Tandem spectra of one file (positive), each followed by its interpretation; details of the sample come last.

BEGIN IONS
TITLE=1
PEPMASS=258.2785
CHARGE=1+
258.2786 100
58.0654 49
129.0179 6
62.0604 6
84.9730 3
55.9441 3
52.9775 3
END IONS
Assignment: Ion formula C16H36NO+; adduct and structure open. Eluted at 10.6 min.

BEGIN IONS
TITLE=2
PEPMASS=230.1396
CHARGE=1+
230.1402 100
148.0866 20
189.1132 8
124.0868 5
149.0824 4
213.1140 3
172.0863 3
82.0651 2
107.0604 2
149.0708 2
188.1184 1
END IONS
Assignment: Assigned ions: 189.1132 C10H13N4+, 148.0866 C8H10N3+, 124.0868 C6H10N3+. Ion formula C12H16N5+; adduct and structure open. Eluted at 5.9 min.

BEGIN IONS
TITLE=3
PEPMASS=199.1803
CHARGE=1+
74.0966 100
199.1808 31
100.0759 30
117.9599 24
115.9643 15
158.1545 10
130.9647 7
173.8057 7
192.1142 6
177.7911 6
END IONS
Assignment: Peaks explained: 158.1545 C9H20NO+, 100.0759 C5H10NO+, 74.0966 C4H12N+. Likely formula C11H22N2O ([M+H]+, ion C11H23N2O+). Eluted at 11.0 min.
Candidates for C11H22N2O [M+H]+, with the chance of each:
3-cyclohexyl-1,1-diethylurea, CCN(CC)C(=O)NC1CCCCC1 (0.19)
other (0.81)

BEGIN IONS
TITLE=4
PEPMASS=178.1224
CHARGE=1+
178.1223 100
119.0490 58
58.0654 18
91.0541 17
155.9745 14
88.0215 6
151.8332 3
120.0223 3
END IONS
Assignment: Ion formula C11H16NO+; adduct and structure open. Eluted at 9.8 min.
Candidates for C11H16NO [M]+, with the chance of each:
(3-formylphenyl)methyl-trimethylazanium, C[N+](C)(C)Cc1cccc(C=O)c1 (0.17)
(2-formylphenyl)methyl-trimethylazanium, C[N+](C)(C)Cc1ccccc1C=O (0.17)
trimethyl(phenacyl)azanium, C[N+](C)(C)CC(=O)c1ccccc1 (0.16)
(4-formylphenyl)methyl-trimethylazanium, C[N+](C)(C)Cc1ccc(C=O)cc1 (0.04)
other (0.46)

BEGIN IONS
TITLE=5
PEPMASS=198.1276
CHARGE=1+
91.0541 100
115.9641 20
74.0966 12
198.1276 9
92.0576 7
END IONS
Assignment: Ion formula C14H16N+; adduct and structure open. Likely class: Benzene and substituted derivatives. Eluted at 10.0 min.

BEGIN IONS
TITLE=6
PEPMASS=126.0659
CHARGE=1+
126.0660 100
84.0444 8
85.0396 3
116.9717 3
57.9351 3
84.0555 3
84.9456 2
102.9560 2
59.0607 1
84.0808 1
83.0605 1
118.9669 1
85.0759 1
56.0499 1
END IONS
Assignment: Assigned ions: 85.0396 C3H5N2O+, 84.0555 C3H6N3+, 84.0444 C4H6NO+. Ion formula C5H8N3O+; adduct and structure open. Eluted at 10.7 min.

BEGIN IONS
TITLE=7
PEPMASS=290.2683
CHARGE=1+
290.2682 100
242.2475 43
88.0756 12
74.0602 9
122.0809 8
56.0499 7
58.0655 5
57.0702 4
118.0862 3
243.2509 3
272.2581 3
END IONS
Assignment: Ion formula C16H36NO3+; adduct and structure open. Eluted at 10.3 min.

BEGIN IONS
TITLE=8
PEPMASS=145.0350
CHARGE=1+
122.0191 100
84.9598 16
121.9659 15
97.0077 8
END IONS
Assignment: Not annotated. Eluted at 7.8 min.

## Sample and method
Mass spectrometer: Q Exactive
Study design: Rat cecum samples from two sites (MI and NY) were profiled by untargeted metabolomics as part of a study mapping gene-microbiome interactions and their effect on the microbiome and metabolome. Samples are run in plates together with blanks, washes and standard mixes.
Run type: blank
Method: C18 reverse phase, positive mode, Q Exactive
Project: CMI - SEED - Cecum Metabolomics
MassIVE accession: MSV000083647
